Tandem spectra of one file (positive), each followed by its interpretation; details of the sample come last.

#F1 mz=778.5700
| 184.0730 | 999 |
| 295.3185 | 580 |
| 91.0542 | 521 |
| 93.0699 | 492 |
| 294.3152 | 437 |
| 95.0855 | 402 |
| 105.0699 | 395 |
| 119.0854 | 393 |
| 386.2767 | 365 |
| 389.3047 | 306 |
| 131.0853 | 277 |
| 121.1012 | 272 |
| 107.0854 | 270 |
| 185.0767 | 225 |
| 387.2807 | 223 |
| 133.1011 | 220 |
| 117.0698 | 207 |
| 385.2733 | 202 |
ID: Formula only (level 4): ion C45H81NO7P+; adduct uncertain. Observed at 57.3 min.
Assigned peaks: 389.3047: C25H41O3+; 294.3152: C20H40N+; 184.0730: C5H15NO4P+; 133.1011: C10H13+; 131.0853: C10H11+; 121.1012: C9H13+; 119.0854: C9H11+; 117.0698: C9H9+; 107.0854: C8H11+; 105.0699: C8H9+; 95.0855: C7H11+; 93.0699: C7H9+; 91.0542: C7H7+

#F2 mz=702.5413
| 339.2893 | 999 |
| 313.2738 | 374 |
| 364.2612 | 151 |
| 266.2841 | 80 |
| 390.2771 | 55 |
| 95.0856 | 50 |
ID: Composition C39H77NO7P+; not identified further. Observed at 57.4 min.
Assigned peaks: 390.2771: C20H41NO4P+; 339.2893: C21H39O3+; 313.2738: C19H37O3+; 266.2841: C18H36N+; 95.0856: C7H11+

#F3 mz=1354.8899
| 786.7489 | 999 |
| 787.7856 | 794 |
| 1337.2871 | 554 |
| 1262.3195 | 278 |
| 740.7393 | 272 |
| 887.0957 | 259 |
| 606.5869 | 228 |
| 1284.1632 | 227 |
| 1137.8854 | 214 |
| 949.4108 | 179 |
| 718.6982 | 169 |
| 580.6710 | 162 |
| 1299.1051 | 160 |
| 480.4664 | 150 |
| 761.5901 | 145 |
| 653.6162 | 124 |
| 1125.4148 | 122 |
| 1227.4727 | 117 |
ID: Not annotated. Observed at 57.6 min.

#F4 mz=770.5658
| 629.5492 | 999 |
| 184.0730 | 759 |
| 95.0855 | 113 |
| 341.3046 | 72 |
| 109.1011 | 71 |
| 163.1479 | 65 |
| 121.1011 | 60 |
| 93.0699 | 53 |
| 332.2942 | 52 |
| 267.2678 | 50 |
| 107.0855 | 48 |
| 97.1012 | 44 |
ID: Composition C43H81NO8P+; not identified further. Class: Glycerophospholipids. Observed at 57.7 min.
Assigned peaks: 629.5492: C41H73O4+; 341.3046: C21H41O3+; 332.2942: C22H38NO+; 267.2678: C18H35O+; 184.0730: C5H15NO4P+; 163.1479: C12H19+; 121.1011: C9H13+; 109.1011: C8H13+; 107.0855: C8H11+; 97.1012: C7H13+; 95.0855: C7H11+; 93.0699: C7H9+

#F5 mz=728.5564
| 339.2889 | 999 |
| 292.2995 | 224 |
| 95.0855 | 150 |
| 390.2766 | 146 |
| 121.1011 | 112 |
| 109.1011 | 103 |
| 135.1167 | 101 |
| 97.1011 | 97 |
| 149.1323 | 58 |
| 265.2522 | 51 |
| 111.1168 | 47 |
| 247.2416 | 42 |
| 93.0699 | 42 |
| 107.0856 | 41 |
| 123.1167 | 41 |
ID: Likely formula C41H78NO7P ([M+H]+, ion C41H79NO7P+). Observed at 57.7 min.
Assigned peaks: 339.2889: C21H39O3+; 292.2995: C20H38N+; 265.2522: C18H33O+; 247.2416: C18H31+; 149.1323: C11H17+; 135.1167: C10H15+; 123.1167: C9H15+; 121.1011: C9H13+; 111.1168: C8H15+; 109.1011: C8H13+; 107.0856: C8H11+; 97.1011: C7H13+; 95.0855: C7H11+; 93.0699: C7H9+

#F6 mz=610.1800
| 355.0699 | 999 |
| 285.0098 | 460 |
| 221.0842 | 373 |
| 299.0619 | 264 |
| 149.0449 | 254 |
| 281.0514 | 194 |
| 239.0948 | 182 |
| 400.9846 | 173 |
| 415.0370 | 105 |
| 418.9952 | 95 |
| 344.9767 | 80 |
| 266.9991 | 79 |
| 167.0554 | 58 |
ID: Unassigned. Observed at 58.0 min.

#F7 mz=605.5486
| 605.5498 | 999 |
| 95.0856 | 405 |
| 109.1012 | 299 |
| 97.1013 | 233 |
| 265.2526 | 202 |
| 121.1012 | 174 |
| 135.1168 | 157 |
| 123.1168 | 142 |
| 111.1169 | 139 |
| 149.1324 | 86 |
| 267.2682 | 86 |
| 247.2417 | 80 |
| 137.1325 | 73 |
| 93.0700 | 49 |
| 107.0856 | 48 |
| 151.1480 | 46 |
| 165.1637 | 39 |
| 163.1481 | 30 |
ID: Composition C39H73O4+; not identified further. Observed at 58.6 min.
Assigned peaks: 605.5498: C39H73O4+ (precursor); 267.2682: C18H35O+; 265.2526: C18H33O+; 247.2417: C18H31+; 165.1637: C12H21+; 163.1481: C12H19+; 151.1480: C11H19+; 149.1324: C11H17+; 137.1325: C10H17+; 135.1168: C10H15+; 123.1168: C9H15+; 121.1012: C9H13+; 111.1169: C8H15+; 109.1012: C8H13+; 107.0856: C8H11+; 97.1013: C7H13+; 95.0856: C7H11+; 93.0700: C7H9+

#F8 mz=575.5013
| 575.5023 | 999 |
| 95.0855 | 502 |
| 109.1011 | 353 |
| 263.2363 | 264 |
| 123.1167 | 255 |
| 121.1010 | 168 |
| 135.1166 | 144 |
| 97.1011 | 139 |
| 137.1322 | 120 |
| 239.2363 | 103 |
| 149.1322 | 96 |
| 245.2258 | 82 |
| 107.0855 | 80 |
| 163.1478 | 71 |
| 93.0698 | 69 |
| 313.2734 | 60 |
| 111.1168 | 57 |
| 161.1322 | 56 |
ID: Likely formula C37H68O5 ([M+H-H2O]+, ion C37H67O4+). Observed at 58.7 min.
Assigned peaks: 575.5023: C37H67O4+ (precursor); 313.2734: C19H37O3+; 263.2363: C18H31O+; 245.2258: C18H29+; 239.2363: C16H31O+; 163.1478: C12H19+; 161.1322: C12H17+; 149.1322: C11H17+; 137.1322: C10H17+; 135.1166: C10H15+; 123.1167: C9H15+; 121.1010: C9H13+; 111.1168: C8H15+; 109.1011: C8H13+; 107.0855: C8H11+; 97.1011: C7H13+; 95.0855: C7H11+; 93.0698: C7H9+

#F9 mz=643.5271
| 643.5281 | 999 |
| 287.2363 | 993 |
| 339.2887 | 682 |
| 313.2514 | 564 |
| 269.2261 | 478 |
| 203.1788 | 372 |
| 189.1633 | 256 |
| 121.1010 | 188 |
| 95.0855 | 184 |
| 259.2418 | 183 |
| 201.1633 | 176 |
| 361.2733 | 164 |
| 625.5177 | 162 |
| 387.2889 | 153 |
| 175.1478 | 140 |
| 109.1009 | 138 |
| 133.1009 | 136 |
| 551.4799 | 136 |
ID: Likely formula C41H70O5 ([M+H]+, ion C41H71O5+). Class: Glycerolipids. Observed at 58.8 min.
Assigned peaks: 643.5281: C41H71O5+ (precursor); 625.5177: C41H69O4+; 551.4799: C38H63O2+; 387.2889: C25H39O3+; 361.2733: C23H37O3+; 339.2887: C21H39O3+; 313.2514: C22H33O+; 287.2363: C20H31O+; 269.2261: C20H29+; 259.2418: C19H31+; 203.1788: C15H23+; 201.1633: C15H21+; 189.1633: C14H21+; 175.1478: C13H19+; 133.1009: C10H13+; 121.1010: C9H13+; 109.1009: C8H13+; 95.0855: C7H11+

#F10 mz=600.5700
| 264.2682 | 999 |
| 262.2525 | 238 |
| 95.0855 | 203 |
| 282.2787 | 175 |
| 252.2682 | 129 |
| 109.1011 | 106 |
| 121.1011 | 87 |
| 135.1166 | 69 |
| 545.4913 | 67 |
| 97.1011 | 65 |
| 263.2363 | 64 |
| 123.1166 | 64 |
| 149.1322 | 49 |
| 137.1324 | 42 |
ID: ceramide; Cer 18:1;O2/22:2; C40H75NO3; [M+H-H2O]+. Observed at 59.2 min.
Assigned peaks: 282.2787: C18H36NO+; 264.2682: C18H34N+; 263.2363: C18H31O+; 262.2525: C18H32N+; 252.2682: C17H34N+; 149.1322: C11H17+; 137.1324: C10H17+; 135.1166: C10H15+; 123.1166: C9H15+; 121.1011: C9H13+; 109.1011: C8H13+; 97.1011: C7H13+; 95.0855: C7H11+

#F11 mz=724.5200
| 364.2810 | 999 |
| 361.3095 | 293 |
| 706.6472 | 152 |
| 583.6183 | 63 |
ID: No annotation. Observed at 59.3 min.

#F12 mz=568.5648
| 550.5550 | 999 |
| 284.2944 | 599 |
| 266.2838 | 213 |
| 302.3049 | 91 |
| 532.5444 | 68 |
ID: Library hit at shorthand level: Cer 36:0;O2 | C36H73NO3 | [M+H]+. Observed at 59.3 min.
Assigned peaks: 550.5550: C36H72NO2+; 532.5444: C36H70NO+; 302.3049: C18H40NO2+; 284.2944: C18H38NO+; 266.2838: C18H36N+

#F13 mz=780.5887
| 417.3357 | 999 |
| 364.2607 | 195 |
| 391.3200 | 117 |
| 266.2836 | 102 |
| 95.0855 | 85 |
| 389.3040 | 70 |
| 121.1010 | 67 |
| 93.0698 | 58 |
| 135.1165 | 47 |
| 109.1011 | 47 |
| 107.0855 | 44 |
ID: Composition C45H83NO7P+; not identified further. Observed at 59.5 min.
Assigned peaks: 417.3357: C27H45O3+; 391.3200: C25H43O3+; 389.3040: C25H41O3+; 266.2836: C18H36N+; 135.1165: C10H15+; 121.1010: C9H13+; 109.1011: C8H13+; 107.0855: C8H11+; 95.0855: C7H11+; 93.0698: C7H9+

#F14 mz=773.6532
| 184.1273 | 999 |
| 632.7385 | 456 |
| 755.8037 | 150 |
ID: No annotation. Observed at 59.5 min.

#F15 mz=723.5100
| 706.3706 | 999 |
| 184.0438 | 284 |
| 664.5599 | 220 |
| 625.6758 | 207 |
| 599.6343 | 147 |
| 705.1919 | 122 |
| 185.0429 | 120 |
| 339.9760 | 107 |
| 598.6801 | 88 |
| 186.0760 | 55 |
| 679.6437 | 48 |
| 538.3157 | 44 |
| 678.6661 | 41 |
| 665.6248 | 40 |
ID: Unknown. Observed at 59.6 min.

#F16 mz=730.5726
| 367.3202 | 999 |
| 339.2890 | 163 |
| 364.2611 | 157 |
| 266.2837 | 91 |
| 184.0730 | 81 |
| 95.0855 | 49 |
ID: Composition C41H81NO7P+; not identified further. Observed at 60.1 min.
Assigned peaks: 367.3202: C23H43O3+; 339.2890: C21H39O3+; 266.2837: C18H36N+; 184.0730: C5H15NO4P+; 95.0855: C7H11+

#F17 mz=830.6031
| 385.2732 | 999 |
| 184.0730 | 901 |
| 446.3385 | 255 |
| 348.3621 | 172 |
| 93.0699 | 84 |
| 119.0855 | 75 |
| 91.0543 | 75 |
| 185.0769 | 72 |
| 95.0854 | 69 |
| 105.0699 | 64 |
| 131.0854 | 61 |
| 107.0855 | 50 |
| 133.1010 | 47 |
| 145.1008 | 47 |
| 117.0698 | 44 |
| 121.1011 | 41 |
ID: Composition C49H85NO7P+; not identified further. Observed at 60.3 min.
Assigned peaks: 348.3621: C24H46N+; 184.0730: C5H15NO4P+; 145.1008: C11H13+; 133.1010: C10H13+; 131.0854: C10H11+; 121.1011: C9H13+; 119.0855: C9H11+; 117.0698: C9H9+; 107.0855: C8H11+; 105.0699: C8H9+; 95.0854: C7H11+; 93.0699: C7H9+; 91.0543: C7H7+

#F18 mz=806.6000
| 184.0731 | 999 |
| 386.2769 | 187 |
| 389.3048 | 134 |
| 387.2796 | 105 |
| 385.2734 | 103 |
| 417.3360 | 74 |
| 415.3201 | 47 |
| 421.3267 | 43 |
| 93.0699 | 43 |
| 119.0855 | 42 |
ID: Formula only (level 4): ion C47H85NO7P+; adduct uncertain. Observed at 60.4 min.
Assigned peaks: 417.3360: C27H45O3+; 415.3201: C27H43O3+; 389.3048: C25H41O3+; 184.0731: C5H15NO4P+; 119.0855: C9H11+; 93.0699: C7H9+

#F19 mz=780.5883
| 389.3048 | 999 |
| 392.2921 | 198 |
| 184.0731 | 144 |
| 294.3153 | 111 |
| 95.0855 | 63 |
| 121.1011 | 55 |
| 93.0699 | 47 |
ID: Composition C45H83NO7P+; not identified further. Observed at 60.5 min.
Assigned peaks: 389.3048: C25H41O3+; 294.3153: C20H40N+; 184.0731: C5H15NO4P+; 121.1011: C9H13+; 95.0855: C7H11+; 93.0699: C7H9+

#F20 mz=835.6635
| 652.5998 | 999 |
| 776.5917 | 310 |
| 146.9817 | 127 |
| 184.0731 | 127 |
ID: Likely formula C47H93N2O6P ([M+Na]+, ion C47H93N2NaO6P+). Class: Sphingolipids. Observed at 60.6 min.
Assigned peaks: 776.5917: C44H84NNaO6P+; 146.9817: C2H5NaO4P+

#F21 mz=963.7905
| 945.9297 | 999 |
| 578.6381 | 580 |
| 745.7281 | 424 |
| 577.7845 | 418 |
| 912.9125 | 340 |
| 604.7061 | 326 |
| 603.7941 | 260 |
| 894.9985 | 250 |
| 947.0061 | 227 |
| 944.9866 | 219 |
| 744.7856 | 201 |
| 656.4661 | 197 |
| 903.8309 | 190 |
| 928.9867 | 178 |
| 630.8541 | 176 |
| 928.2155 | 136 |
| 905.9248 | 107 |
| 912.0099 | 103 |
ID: Unknown. Observed at 60.9 min.

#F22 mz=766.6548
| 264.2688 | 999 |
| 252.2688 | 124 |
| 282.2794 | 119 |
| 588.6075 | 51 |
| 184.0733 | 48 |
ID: Likely formula C46H89NO8 ([M+H-H2O]+, ion C46H88NO7+). Observed at 61.0 min.
Assigned peaks: 588.6075: C40H78NO+; 282.2794: C18H36NO+; 264.2688: C18H34N+; 252.2688: C17H34N+

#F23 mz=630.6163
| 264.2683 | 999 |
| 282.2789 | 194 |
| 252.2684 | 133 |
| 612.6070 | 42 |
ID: Fragments are those of a ceramide. Mass fits Cer 18:1;O2/24:1, C42H81NO3, as [M+H-H2O]+. Observed at 61.0 min.
Assigned peaks: 612.6070: C42H78NO+; 282.2789: C18H36NO+; 264.2683: C18H34N+; 252.2684: C17H34N+

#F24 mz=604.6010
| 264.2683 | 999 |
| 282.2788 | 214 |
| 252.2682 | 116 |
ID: ceramide; Cer 18:1;O2/22:0; C40H79NO3; [M+H-H2O]+. Double-bond positions are not determined. Observed at 61.1 min.
Assigned peaks: 282.2788: C18H36NO+; 264.2683: C18H34N+; 252.2682: C17H34N+

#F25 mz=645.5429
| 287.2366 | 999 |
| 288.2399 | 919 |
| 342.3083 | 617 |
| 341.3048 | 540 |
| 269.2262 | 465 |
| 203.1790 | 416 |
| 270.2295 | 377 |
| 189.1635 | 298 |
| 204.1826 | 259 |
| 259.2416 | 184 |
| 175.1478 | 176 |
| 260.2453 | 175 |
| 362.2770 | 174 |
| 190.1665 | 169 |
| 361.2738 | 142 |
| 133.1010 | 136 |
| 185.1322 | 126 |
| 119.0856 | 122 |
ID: Likely formula C41H72O5 ([M+H]+, ion C41H73O5+). Observed at 61.3 min.
Assigned peaks: 361.2738: C23H37O3+; 341.3048: C21H41O3+; 287.2366: C20H31O+; 269.2262: C20H29+; 259.2416: C19H31+; 203.1790: C15H23+; 189.1635: C14H21+; 185.1322: C14H17+; 175.1478: C13H19+; 133.1010: C10H13+; 119.0856: C9H11+

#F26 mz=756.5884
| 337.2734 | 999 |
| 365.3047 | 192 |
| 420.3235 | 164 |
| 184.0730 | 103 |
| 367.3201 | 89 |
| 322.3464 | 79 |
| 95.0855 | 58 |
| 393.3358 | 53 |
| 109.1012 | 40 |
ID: Composition C43H83NO7P+; not identified further. Observed at 61.5 min.
Assigned peaks: 420.3235: C22H47NO4P+; 393.3358: C25H45O3+; 367.3201: C23H43O3+; 365.3047: C23H41O3+; 337.2734: C21H37O3+; 322.3464: C22H44N+; 184.0730: C5H15NO4P+; 109.1012: C8H13+; 95.0855: C7H11+

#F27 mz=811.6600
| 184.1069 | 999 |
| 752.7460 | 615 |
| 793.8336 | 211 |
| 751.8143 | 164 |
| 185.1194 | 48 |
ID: Unknown. Observed at 61.5 min.

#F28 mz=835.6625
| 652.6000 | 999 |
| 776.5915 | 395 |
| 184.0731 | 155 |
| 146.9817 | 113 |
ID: Likely formula C47H93N2O6P ([M+Na]+, ion C47H93N2NaO6P+). Observed at 61.6 min.
Assigned peaks: 776.5915: C44H84NNaO6P+; 146.9817: C2H5NaO4P+

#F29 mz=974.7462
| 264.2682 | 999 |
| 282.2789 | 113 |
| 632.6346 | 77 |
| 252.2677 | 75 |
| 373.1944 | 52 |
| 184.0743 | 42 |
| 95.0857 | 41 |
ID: Likely formula C54H103NO13 ([M+H]+, ion C54H104NO13+). Observed at 62.1 min.
Assigned peaks: 632.6346: C42H82NO2+; 373.1944: C29H25+; 282.2789: C18H36NO+; 264.2682: C18H34N+; 252.2677: C17H34N+; 184.0743: C12H10NO+; 95.0857: C7H11+

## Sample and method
Organism: Mus musculus; MERS coronavirus
Mass spectrometer: LTQ Orbitrap Velos
Preparation in this study: MPLEx chloroform/methanol extraction of lung homogenate; lipid (organic) phase analysed by LC-MS/MS on an LTQ Orbitrap Velos, positive mode, HSS T3 column.
Study design: Lipidomics of lungs from hDPP4 transgenic mice infected with mouse-adapted icMERS-CoV at two doses, compared with mock-infected controls, sampled on days 2, 4 and 7. The study is part of a multi-omics compendium of host responses to viral infection.
Sample: material: lung; treatment: icMERS-CoV MA1 infection, 5x10^6 pfu; strain: C57BL/6J-hDPP4; dose: 5x10^6 pfu; time: day 4; method: lipidomics LC-MS/MS positive mode, LTQ Orbitrap Velos, HSS T3
Project: Mouse lung lipidome response to an icMERS coronavirus MM001
MassIVE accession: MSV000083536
